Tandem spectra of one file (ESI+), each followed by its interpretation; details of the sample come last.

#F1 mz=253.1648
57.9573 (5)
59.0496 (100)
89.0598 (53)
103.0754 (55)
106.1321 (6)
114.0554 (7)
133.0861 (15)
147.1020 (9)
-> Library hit: 2,5,8,11,14-Pentaoxahexadecan-16-ol; C11H24O6; [M+H]+; COCCOCCOCCOCCOCCO. RT 129 s.
Peak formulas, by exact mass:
- 147.1020: C7H15O3+
- 133.0861: C6H13O3+
- 103.0754: C5H11O2+
- 89.0598: C4H9O2+
- 59.0496: C3H7O+

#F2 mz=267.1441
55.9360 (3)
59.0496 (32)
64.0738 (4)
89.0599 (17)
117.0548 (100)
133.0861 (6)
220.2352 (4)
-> C11H23O7+; most likely C11H22O7 as [M+H]+. No structure assigned. (p = 0.99). RT 131 s.
Peak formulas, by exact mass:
- 133.0861: C6H13O3+
- 117.0548: C5H9O3+
- 89.0599: C4H9O2+
- 59.0496: C3H7O+
Structure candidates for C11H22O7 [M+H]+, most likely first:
- COC(=O)COCCOCCOCCOCCO (0.26)
- other (0.74)

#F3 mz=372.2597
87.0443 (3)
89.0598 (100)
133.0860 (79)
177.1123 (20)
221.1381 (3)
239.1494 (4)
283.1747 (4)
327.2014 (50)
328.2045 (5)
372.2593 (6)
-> C16H38NO8+; most likely C16H34O8 as [M+NH4]+. No structure assigned. Class: Organooxygen compounds. (p = 0.95). RT 134 s.
Peak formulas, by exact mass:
- 372.2593: C16H38NO8+ precursor
- 327.2014: C14H31O8+ (loss of C2H7N)
- 177.1123: C8H17O4+
- 133.0860: C6H13O3+
- 89.0598: C4H9O2+
Structure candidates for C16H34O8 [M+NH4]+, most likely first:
- CCOCCOCCOCCOCCOCCOCCOCCO (0.20)
- other (0.80)

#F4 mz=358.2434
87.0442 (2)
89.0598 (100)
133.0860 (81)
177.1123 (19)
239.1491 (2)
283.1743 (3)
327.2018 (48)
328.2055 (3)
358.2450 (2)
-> C15H36NO8+; most likely C15H32O8 as [M+NH4]+. No structure assigned. (p = 0.96). RT 136 s.
Peak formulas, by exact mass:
- 358.2450: C15H36NO8+ precursor
- 327.2018: C14H31O8+ (loss of CH5N)
- 177.1123: C8H17O4+
- 133.0860: C6H13O3+
- 89.0598: C4H9O2+
Structure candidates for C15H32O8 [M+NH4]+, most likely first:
- COCCOCCOCCOCCOCCOCCOCCO (0.30)
- OCCCOCCOCCOCCOCCOCCOCCO (0.19)
- CC(O)COCCOCCOCCOCCOCCOCCO (0.17)
- CC(CO)OCCOCCOCCOCCOCCOCCO (in silico) (0.03)
- other (0.31)

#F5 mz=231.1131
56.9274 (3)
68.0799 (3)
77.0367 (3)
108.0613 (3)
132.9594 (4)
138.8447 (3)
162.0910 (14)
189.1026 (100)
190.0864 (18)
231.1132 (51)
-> Ion formula C13H15N2O2+; adduct and structure open. (p = 1.00). RT 138 s.
Peak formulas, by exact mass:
- 231.1132: C13H15N2O2+ precursor
- 190.0864: C11H12NO2+ (loss of C2H3N)
- 189.1026: C11H13N2O+ (loss of C2H2O)
- 162.0910: C10H12NO+ (loss of C3H3NO)
Structure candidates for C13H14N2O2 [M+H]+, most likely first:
- COc1ccc2[nH]c3c(c2c1)CCN3C(C)=O (0.09)
- 1-(7-methoxy-2-methyl-1,3-benzodiazepin-3-yl)ethanone, COc1ccc2c(c1)C=CN(C(C)=O)C(C)=N2 (0.04)
- other (0.87)

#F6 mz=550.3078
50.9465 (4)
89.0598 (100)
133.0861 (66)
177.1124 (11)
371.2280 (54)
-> C22H48NO14+; most likely C22H44O14 as [M+NH4]+. No structure assigned. (p = 0.99). RT 139 s.
Peak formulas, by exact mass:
- 371.2280: C16H35O9+
- 177.1124: C8H17O4+
- 133.0861: C6H13O3+
- 89.0598: C4H9O2+
Structure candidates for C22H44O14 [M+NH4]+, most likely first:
- OCCOCCOCCOCCOCCOCCOCCOCCOC1OC(CO)C(O)C(O)C1O (in silico) (0.20)
- other (0.80)

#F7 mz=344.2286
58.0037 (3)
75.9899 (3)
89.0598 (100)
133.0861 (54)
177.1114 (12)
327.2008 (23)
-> [M+NH4]+ of C14H30O8: heptaethylene glycol, OCCOCCOCCOCCOCCOCCOCCO. Class: Organooxygen compounds. (p = 0.96). RT 141 s.
Peak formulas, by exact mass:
- 327.2008: C14H31O8+ (loss of NH3)
- 177.1114: C8H17O4+
- 133.0861: C6H13O3+
- 89.0598: C4H9O2+
Structure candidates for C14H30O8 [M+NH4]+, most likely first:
- heptaethylene glycol, OCCOCCOCCOCCOCCOCCOCCO (0.96)
- other (0.04)

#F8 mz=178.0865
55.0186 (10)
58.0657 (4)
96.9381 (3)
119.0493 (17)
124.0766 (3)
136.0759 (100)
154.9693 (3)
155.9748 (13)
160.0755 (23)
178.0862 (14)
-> Ion formula C10H12NO2+; adduct and structure open. (p = 1.00). RT 146 s.
Peak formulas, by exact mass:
- 178.0862: C10H12NO2+ precursor
- 160.0755: C10H10NO+ (loss of H2O)
- 136.0759: C8H10NO+ (loss of C2H2O)
- 119.0493: C8H7O+ (loss of C2H5NO)
- 55.0186: C3H3O+

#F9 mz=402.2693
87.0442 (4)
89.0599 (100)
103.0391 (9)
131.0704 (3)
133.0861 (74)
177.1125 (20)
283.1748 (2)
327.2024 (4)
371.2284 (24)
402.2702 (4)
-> C17H40NO9+; most likely C17H36O9 as [M+NH4]+. No structure assigned. (p = 0.98). RT 148 s.
Peak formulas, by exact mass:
- 402.2702: C17H40NO9+ precursor
- 371.2284: C16H35O9+ (loss of CH5N)
- 177.1125: C8H17O4+
- 133.0861: C6H13O3+
- 103.0391: C4H7O3+
- 89.0599: C4H9O2+
Structure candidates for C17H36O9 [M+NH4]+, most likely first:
- COCCOCCOCCOCCOCCOCCOCCOCCO (0.23)
- OCCOCCOCCOCCCOCCOCCOCCOCCO (in silico) (0.06)
- OCCOCCOCCCOCCOCCOCCOCCOCCO (in silico) (0.03)
- other (0.68)

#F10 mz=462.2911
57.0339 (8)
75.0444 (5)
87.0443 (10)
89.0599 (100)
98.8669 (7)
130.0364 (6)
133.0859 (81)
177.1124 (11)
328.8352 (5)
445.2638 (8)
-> C19H44NO11+; most likely C19H40O11 as [M+NH4]+. No structure assigned. (p = 0.95). RT 152 s.
Peak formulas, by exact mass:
- 445.2638: C19H41O11+ (loss of NH3)
- 177.1124: C8H17O4+
- 133.0859: C6H13O3+
- 89.0599: C4H9O2+
- 87.0443: C4H7O2+
- 75.0444: C3H7O2+
- 57.0339: C3H5O+
Structure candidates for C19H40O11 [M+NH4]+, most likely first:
- OCCOCCOCCOCCOCC(O)COCCOCCOCCOCCO (in silico) (0.06)
- OCCOCCOCCOCCOCCOCC(O)COCCOCCOCCO (in silico) (0.05)
- other (0.89)

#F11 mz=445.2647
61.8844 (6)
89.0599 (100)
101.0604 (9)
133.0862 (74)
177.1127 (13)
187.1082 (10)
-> Ion formula C19H41O11+; adduct and structure open. Another ion of the same compound would help confirm this. (p = 0.95). RT 152 s.
Peak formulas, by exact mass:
- 177.1127: C8H17O4+
- 133.0862: C6H13O3+
- 101.0604: C5H9O2+
- 89.0599: C4H9O2+

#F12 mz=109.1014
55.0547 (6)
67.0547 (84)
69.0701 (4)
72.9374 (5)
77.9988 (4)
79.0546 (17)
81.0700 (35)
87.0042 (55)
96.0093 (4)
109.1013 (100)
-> Ion formula C8H13+; adduct and structure open. May be an in-source fragment. (p = 1.00). RT 152 s.
Peak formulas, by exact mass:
- 109.1013: C8H13+ precursor
- 81.0700: C6H9+ (loss of C2H4)
- 79.0546: C6H7+ (loss of C2H6)
- 69.0701: C5H9+ (loss of C3H4)
- 67.0547: C5H7+ (loss of C3H6)
- 55.0547: C4H7+ (loss of C4H6)

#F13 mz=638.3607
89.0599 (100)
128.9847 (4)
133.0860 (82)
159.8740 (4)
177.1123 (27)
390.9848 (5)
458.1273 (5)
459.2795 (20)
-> C26H56NO16+; most likely C26H52O16 as [M+NH4]+. No structure assigned. (p = 0.96). RT 155 s.
Peak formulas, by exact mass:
- 459.2795: C20H43O11+
- 177.1123: C8H17O4+
- 133.0860: C6H13O3+
- 89.0599: C4H9O2+
Structure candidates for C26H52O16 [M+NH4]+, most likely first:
- OCCOCCOCCOCCOCCOCCOCCOCCOCCOCCOC1OC(CO)C(O)C(O)C1O (in silico) (0.18)
- OCCOCCOCCOCCOCCOCCOCCOCCOCCOCCOCC1OC(O)C(O)C(O)C1O (0.04)
- other (0.78)

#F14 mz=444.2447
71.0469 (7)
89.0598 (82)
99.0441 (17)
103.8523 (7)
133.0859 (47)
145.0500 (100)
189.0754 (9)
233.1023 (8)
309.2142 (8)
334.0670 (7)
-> C18H38NO11+; most likely C18H34O11 as [M+NH4]+. No structure assigned. (p = 0.96). RT 169 s.
Peak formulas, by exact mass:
- 233.1023: C10H17O6+
- 189.0754: C8H13O5+
- 145.0500: C6H9O4+
- 133.0859: C6H13O3+
- 99.0441: C5H7O2+
- 89.0598: C4H9O2+
Structure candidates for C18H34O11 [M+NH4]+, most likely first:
- O=C(O)CCC(=O)OCCOCCOCCOCCOCCOCCOCCO (in silico) (0.15)
- other (0.85)

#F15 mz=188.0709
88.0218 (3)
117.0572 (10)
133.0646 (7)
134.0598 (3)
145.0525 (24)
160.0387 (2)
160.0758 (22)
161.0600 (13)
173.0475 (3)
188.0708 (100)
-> Ion formula C11H10NO2+; adduct and structure open. May be an in-source fragment. (p = 0.99). RT 171 s.
Peak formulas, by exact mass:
- 188.0708: C11H10NO2+ precursor
- 173.0475: C10H7NO2+•
- 161.0600: C10H9O2+ (loss of HCN)
- 160.0758: C10H10NO+ (loss of CO)
- 160.0387: C9H6NO2+ (loss of C2H4)
- 145.0525: C9H7NO+•
- 134.0598: C8H8NO+ (loss of C3H2O)
- 133.0646: C9H9O+ (loss of C2HNO)
- 117.0572: C8H7N+•

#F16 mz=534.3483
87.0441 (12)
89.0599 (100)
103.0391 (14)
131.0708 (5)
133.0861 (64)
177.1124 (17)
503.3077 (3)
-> C23H52NO12+; most likely C23H48O12 as [M+NH4]+. No structure assigned. (p = 0.98). RT 171 s.
Peak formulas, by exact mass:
- 177.1124: C8H17O4+
- 133.0861: C6H13O3+
- 131.0708: C6H11O3+
- 103.0391: C4H7O3+
- 89.0599: C4H9O2+
- 87.0441: C4H7O2+
Structure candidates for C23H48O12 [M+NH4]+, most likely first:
- CC(O)COCCOCCOCCOCCOCCOCCOCCOCCOCCOCCO (0.30)
- COCCOCCOCCOCCOCCOCCOCCOCCOCCOCCOCCO (0.28)
- OCCCOCCOCCOCCOCCOCCOCCOCCOCCOCCOCCO (0.12)
- CC(CO)OCCOCCOCCOCCOCCOCCOCCOCCOCCOCCO (in silico) (0.03)
- other (0.27)

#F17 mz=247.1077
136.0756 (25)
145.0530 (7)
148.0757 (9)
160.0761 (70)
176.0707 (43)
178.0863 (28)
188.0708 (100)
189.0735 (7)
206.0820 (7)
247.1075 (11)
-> Ion formula C13H15N2O3+; adduct and structure open. Class: Organooxygen compounds. (p = 1.00). RT 171 s.
Peak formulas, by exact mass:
- 247.1075: C13H15N2O3+ precursor
- 206.0820: C11H12NO3+ (loss of C2H3N)
- 188.0708: C11H10NO2+ (loss of C2H5NO)
- 178.0863: C10H12NO2+ (loss of C3H3NO)
- 176.0707: C10H10NO2+ (loss of C3H5NO)
- 160.0761: C10H10NO+ (loss of C3H5NO2)
- 148.0757: C9H10NO+ (loss of C4H5NO2)
- 136.0756: C8H10NO+
Structure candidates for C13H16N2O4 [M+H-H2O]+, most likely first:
- N-gamma-Acetyl-N-2-formyl-5-methoxykynurenamine, COc1ccc(NC=O)c(C(=O)CCNC(C)=O)c1 (0.30)
- other (0.70)

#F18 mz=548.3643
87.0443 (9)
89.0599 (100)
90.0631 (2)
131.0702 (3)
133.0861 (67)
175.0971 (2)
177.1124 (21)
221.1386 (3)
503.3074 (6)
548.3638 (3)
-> C24H54NO12+; most likely C24H50O12 as [M+NH4]+. No structure assigned. Class: Organooxygen compounds. (p = 0.95). RT 172 s.
Peak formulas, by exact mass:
- 548.3638: C24H54NO12+ precursor
- 503.3074: C22H47O12+ (loss of C2H7N)
- 177.1124: C8H17O4+
- 133.0861: C6H13O3+
- 89.0599: C4H9O2+
- 87.0443: C4H7O2+
Structure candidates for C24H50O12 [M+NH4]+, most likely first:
- CCOCCOCCOCCOCCOCCOCCOCCOCCOCCOCCOCCO (in silico) (0.13)
- other (0.87)

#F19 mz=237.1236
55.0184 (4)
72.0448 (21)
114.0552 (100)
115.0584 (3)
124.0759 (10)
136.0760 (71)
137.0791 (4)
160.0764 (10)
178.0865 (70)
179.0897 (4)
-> C12H17N2O3+; most likely C12H16N2O3 as [M+H]+. No structure assigned. (p = 0.98). RT 172 s.
Peak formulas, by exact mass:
- 178.0865: C10H12NO2+ (loss of C2H5NO)
- 160.0764: C10H10NO+ (loss of C2H7NO2)
- 136.0760: C8H10NO+
- 124.0759: C7H10NO+
- 114.0552: C5H8NO2+
- 72.0448: C3H6NO+
- 55.0184: C3H3O+
Structure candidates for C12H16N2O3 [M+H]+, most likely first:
- N1-Acetyl-5-methoxykynuramine, COc1ccc(N)c(C(=O)CCNC(C)=O)c1 (0.38)
- other (0.62)

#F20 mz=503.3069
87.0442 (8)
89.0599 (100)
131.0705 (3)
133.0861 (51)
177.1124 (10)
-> Neutral formula C22H46O12 ([M+H]+); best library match undecaethylene glycol, SMILES OCCOCCOCCOCCOCCOCCOCCOCCOCCOCCOCCO. RT 172 s.
Peak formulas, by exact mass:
- 177.1124: C8H17O4+
- 133.0861: C6H13O3+
- 131.0705: C6H11O3+
- 89.0599: C4H9O2+
- 87.0442: C4H7O2+

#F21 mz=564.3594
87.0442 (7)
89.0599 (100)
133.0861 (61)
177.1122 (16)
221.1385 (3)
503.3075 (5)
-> C24H50O13, [M+NH4]+: dodecaethylene glycol or an isomer (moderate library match). OCCOCCOCCOCCOCCOCCOCCOCCOCCOCCOCCOCCO. RT 172 s.
Peak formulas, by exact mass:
- 503.3075: C22H47O12+ (loss of C2H7NO)
- 221.1385: C10H21O5+
- 177.1122: C8H17O4+
- 133.0861: C6H13O3+
- 89.0599: C4H9O2+
- 87.0442: C4H7O2+

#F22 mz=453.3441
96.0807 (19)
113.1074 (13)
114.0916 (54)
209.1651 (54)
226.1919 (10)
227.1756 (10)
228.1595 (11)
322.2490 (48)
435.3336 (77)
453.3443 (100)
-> Ion formula C24H45N4O4+; adduct and structure open. (p = 0.99). RT 174 s.
Peak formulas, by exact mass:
- 453.3443: C24H45N4O4+ precursor
- 435.3336: C24H43N4O3+ (loss of H2O)
- 322.2490: C18H32N3O2+
- 228.1595: C12H22NO3+
- 227.1756: C12H23N2O2+
- 226.1919: C12H24N3O+
- 209.1651: C12H21N2O+
- 114.0916: C6H12NO+
- 113.1074: C6H13N2+
- 96.0807: C6H10N+

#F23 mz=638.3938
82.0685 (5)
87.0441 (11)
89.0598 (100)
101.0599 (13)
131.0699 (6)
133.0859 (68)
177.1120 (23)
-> C27H60NO15+; most likely C27H56O15 as [M+NH4]+. No structure assigned. Class: Glycerolipids. (p = 0.95). RT 178 s.
Peak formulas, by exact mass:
- 177.1120: C8H17O4+
- 133.0859: C6H13O3+
- 131.0699: C6H11O3+
- 101.0599: C5H9O2+
- 89.0598: C4H9O2+
- 87.0441: C4H7O2+
Structure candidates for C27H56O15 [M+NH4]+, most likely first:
- OCCOCCOCCOCCOCCOCCOCCOCCOCCOCCOCCOCOCCOCCO (0.11)
- OCCOCCOCCOCCOCCOCCOCC(O)COCCOCCOCCOCCOCCOCCO (in silico) (0.10)
- other (0.79)

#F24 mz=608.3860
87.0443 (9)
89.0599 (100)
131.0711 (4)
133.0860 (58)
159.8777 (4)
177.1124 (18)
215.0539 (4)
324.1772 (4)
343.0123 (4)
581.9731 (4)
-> [M+NH4]+ of C26H54O14: HO-PEG13-OH, OCCOCCOCCOCCOCCOCCOCCOCCOCCOCCOCCOCCOCCO. (p = 0.96). RT 178 s.
Peak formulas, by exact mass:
- 177.1124: C8H17O4+
- 133.0860: C6H13O3+
- 131.0711: C6H11O3+
- 89.0599: C4H9O2+
- 87.0443: C4H7O2+
Structure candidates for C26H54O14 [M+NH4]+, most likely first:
- HO-PEG13-OH, OCCOCCOCCOCCOCCOCCOCCOCCOCCOCCOCCOCCOCCO (0.96)
- other (0.04)

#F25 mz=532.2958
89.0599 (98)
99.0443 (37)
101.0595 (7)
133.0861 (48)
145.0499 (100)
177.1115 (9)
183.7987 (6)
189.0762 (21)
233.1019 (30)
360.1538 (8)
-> C22H46NO13+; most likely C22H42O13 as [M+NH4]+. No structure assigned. (p = 0.98). RT 182 s.
Peak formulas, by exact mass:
- 233.1019: C10H17O6+
- 189.0762: C8H13O5+
- 177.1115: C8H17O4+
- 145.0499: C6H9O4+
- 133.0861: C6H13O3+
- 101.0595: C5H9O2+
- 99.0443: C5H7O2+
- 89.0599: C4H9O2+
Structure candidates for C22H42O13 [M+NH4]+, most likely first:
- O=C(O)CCC(=O)OCCOCCOCCOCCOCCOCCOCCOCCOCCO (in silico) (0.16)
- other (0.84)

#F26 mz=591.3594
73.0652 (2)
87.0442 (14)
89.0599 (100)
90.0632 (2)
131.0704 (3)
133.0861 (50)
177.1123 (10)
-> Neutral formula C26H54O14 ([M+H]+); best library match HO-PEG13-OH, SMILES C(CO)OCCOCCOCCOCCOCCOCCOCCOCCOCCOCCOCCOCCO. RT 183 s.
Peak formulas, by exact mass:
- 177.1123: C8H17O4+
- 133.0861: C6H13O3+
- 131.0704: C6H11O3+
- 89.0599: C4H9O2+
- 87.0442: C4H7O2+

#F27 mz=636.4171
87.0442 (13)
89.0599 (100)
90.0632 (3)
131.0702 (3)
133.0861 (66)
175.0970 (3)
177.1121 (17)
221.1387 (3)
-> C28H62NO14+; most likely C28H58O14 as [M+NH4]+. No structure assigned. (p = 0.94). RT 183 s.
Peak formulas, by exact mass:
- 177.1121: C8H17O4+
- 133.0861: C6H13O3+
- 89.0599: C4H9O2+
- 87.0442: C4H7O2+
Structure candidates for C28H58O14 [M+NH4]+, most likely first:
- CCOCCOCCOCCOCCOCCOCCOCCOCCOCCOCCOCCOCCOCCO (0.19)
- OCCOCCOCCOCCOCCOCCOCCCCOCCOCCOCCOCCOCCOCCO (in silico) (0.13)
- other (0.68)

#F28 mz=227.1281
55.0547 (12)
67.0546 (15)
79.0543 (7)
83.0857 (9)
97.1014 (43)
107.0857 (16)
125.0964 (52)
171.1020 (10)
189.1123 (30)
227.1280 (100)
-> Ion formula C12H19O4+; adduct and structure open. (p = 1.00). RT 188 s.
Peak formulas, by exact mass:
- 227.1280: C12H19O4+ precursor
- 189.1123: C9H17O4+ (loss of C3H2)
- 171.1020: C9H15O3+ (loss of C3H4O)
- 125.0964: C8H13O+
- 107.0857: C8H11+
- 97.1014: C7H13+
- 83.0857: C6H11+
- 79.0543: C6H7+
- 67.0546: C5H7+
- 55.0547: C4H7+

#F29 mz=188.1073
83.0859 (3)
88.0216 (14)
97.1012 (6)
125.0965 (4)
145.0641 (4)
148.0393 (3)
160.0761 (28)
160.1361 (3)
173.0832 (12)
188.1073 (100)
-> C12H14NO+; most likely C12H13NO as [M+H]+. No structure assigned. (p = 0.91). RT 195 s.
Peak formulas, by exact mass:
- 188.1073: C12H14NO+ precursor
- 173.0832: C11H11NO+•
- 160.0761: C10H10NO+ (loss of C2H4)
- 145.0641: C10H9O+ (loss of C2H5N)
- 83.0859: C6H11+
Structure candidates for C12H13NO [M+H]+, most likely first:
- 1-azatricyclo[7.3.1.05,13]trideca-3,5,7,9(13)-tetraen-4-ol, OC1=CCN2CCCc3cccc1c32 (0.12)
- 3-methyl-8,9-dihydro-7H-pyrano[3,2-e]indole, Cn1ccc2c3c(ccc21)OCCC3 (0.06)
- other (0.82)

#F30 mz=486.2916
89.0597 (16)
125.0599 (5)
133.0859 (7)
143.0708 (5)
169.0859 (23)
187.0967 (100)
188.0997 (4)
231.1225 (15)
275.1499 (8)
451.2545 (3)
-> C21H44NO11+; most likely C21H40O11 as [M+NH4]+. No structure assigned. (p = 0.94). RT 204 s.
Peak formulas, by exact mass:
- 231.1225: C11H19O5+
- 187.0967: C9H15O4+
- 169.0859: C9H13O3+
- 143.0708: C7H11O3+
- 133.0859: C6H13O3+
- 125.0599: C7H9O2+
- 89.0597: C4H9O2+
Structure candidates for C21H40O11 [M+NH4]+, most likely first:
- O=C(O)CCCCCC(=O)OCCOCCOCCOCCOCCOCCOCCO (in silico) (0.16)
- other (0.84)

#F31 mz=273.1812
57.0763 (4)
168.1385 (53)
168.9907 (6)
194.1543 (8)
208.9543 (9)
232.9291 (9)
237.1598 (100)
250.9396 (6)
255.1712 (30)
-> C13H25N2O4+; most likely C13H24N2O4 as [M+H]+. No structure assigned. (p = 0.85). RT 208 s.
Peak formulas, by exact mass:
- 255.1712: C13H23N2O3+ (loss of H2O)
- 237.1598: C13H21N2O2+ (loss of 2 H2O)
- 194.1543: C12H20NO+ (loss of CH5NO3)
- 168.1385: C10H18NO+

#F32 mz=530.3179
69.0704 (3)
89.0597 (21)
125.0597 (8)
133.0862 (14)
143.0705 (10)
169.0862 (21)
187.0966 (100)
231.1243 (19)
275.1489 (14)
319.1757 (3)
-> C23H48NO12+; most likely C23H44O12 as [M+NH4]+. No structure assigned. (p = 0.98). RT 209 s.
Peak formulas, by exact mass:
- 275.1489: C13H23O6+
- 187.0966: C9H15O4+
- 169.0862: C9H13O3+
- 143.0705: C7H11O3+
- 133.0862: C6H13O3+
- 125.0597: C7H9O2+
- 89.0597: C4H9O2+
Structure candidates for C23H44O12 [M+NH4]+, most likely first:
- O=C(O)CCCCCC(=O)OCCOCCOCCOCCOCCOCCOCCOCCO (in silico) (0.16)
- other (0.84)

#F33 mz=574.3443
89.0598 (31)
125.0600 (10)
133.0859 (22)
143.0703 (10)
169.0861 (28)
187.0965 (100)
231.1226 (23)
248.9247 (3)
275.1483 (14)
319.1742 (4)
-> C25H52NO13+; most likely C25H48O13 as [M+NH4]+. No structure assigned. (p = 0.96). RT 213 s.
Peak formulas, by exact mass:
- 275.1483: C13H23O6+
- 231.1226: C11H19O5+
- 187.0965: C9H15O4+
- 169.0861: C9H13O3+
- 143.0703: C7H11O3+
- 133.0859: C6H13O3+
- 125.0600: C7H9O2+
- 89.0598: C4H9O2+
Structure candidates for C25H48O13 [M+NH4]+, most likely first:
- O=C(O)CCCCCC(=O)OCCOCCOCCOCCOCCOCCOCCOCCOCCO (in silico) (0.19)
- other (0.81)

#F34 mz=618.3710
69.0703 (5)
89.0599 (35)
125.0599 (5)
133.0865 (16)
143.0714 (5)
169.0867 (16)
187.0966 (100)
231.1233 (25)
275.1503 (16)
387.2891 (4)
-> C27H56NO14+; most likely C27H52O14 as [M+NH4]+. No structure assigned. (p = 0.94). RT 217 s.
Peak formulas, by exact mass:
- 275.1503: C13H23O6+
- 231.1233: C11H19O5+
- 187.0966: C9H15O4+
- 169.0867: C9H13O3+
- 143.0714: C7H11O3+
- 133.0865: C6H13O3+
- 125.0599: C7H9O2+
- 89.0599: C4H9O2+
- 69.0703: C5H9+
Structure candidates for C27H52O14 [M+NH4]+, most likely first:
- O=C(O)CCCCCC(=O)OCCOCCOCCOCCOCCOCCOCCOCCOCCOCCO (in silico) (0.16)
- other (0.84)

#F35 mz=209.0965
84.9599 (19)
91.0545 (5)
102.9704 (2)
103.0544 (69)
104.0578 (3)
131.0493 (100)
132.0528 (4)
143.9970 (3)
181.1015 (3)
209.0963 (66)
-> C15H13O+; most likely C15H12O as [M+H]+. No structure assigned. (p = 0.95). RT 221 s.
Peak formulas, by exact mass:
- 209.0963: C15H13O+ precursor
- 131.0493: C9H7O+ (loss of C6H6)
- 103.0544: C8H7+
- 91.0545: C7H7+
Structure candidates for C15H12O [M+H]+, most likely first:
- Chalcone, O=C(C=Cc1ccccc1)c1ccccc1 (0.18)
- 3,3-diphenylprop-1-en-1-one, O=C=CC(c1ccccc1)c1ccccc1 (0.08)
- other (0.74)

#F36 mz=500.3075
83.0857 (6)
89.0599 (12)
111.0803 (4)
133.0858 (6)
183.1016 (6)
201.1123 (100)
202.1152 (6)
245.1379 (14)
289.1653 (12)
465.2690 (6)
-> C22H46NO11+; most likely C22H42O11 as [M+NH4]+. No structure assigned. (p = 0.96). RT 222 s.
Peak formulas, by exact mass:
- 465.2690: C22H41O10+ (loss of H2O + NH3)
- 245.1379: C12H21O5+
- 201.1123: C10H17O4+
- 183.1016: C10H15O3+
- 133.0858: C6H13O3+
- 111.0803: C7H11O+
- 89.0599: C4H9O2+
- 83.0857: C6H11+

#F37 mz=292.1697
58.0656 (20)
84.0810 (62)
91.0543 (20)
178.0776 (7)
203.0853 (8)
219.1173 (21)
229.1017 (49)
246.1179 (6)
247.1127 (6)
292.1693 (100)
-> C20H22NO+; most likely C20H21NO as [M+H]+. No structure assigned. (p = 0.92). RT 222 s.
Peak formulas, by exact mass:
- 292.1693: C20H22NO+ precursor
- 247.1127: C18H15O+ (loss of C2H7N)
- 229.1017: C18H13+ (loss of C2H9NO)
- 219.1173: C17H15+ (loss of C3H7NO)
- 203.0853: C16H11+ (loss of C4H11NO)
- 178.0776: C14H10+•
- 91.0543: C7H7+
- 84.0810: C5H10N+
- 58.0656: C3H8N+
Structure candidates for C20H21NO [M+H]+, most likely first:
- CN(C)CCC=C1c2ccccc2C2OC2c2ccccc21 (0.22)
- CN(C)CCC=C1c2ccccc2CC(=O)c2ccccc21 (in silico) (0.06)
- CN(C)CC1CC2=C(O1)c1ccccc1Cc1ccccc12 (0.03)
- other (0.69)

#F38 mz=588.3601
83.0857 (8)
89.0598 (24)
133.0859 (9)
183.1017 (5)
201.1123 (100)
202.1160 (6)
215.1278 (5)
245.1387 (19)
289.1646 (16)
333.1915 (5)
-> C26H54NO13+; most likely C26H50O13 as [M+NH4]+. No structure assigned. (p = 0.99). RT 228 s.
Peak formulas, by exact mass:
- 289.1646: C14H25O6+
- 245.1387: C12H21O5+
- 215.1278: C11H19O4+
- 201.1123: C10H17O4+
- 183.1017: C10H15O3+
- 133.0859: C6H13O3+
- 89.0598: C4H9O2+
- 83.0857: C6H11+
Structure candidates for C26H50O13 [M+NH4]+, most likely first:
- O=C(CCCCCCC(=O)OCCOCCOCCOCCOCCO)OCCOCCOCCOCCO (in silico) (0.19)
- other (0.81)

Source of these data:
Mass spectrometer: Q Exactive
Sample: run type: standard; material: Sigma chemical standard mixture; method: C18 reversed-phase UHPLC, Q Exactive, LC-MS/MS
Dataset: ONR - Primary - Standards
MassIVE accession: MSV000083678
